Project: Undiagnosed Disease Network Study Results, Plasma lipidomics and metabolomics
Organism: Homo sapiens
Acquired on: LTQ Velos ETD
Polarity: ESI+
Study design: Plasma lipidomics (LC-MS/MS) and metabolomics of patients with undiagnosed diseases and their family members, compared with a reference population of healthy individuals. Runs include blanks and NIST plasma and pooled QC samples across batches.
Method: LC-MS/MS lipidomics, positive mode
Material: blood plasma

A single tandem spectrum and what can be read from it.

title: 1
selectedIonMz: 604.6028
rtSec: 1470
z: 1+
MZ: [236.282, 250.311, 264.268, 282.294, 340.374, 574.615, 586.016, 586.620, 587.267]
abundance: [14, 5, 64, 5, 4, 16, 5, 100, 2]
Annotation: ceramide; Cer 18:1;O2/22:0; C40H79NO3; [M+H-H2O]+. Double-bond positions are not determined.
Annotated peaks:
264.268 C18H34N+
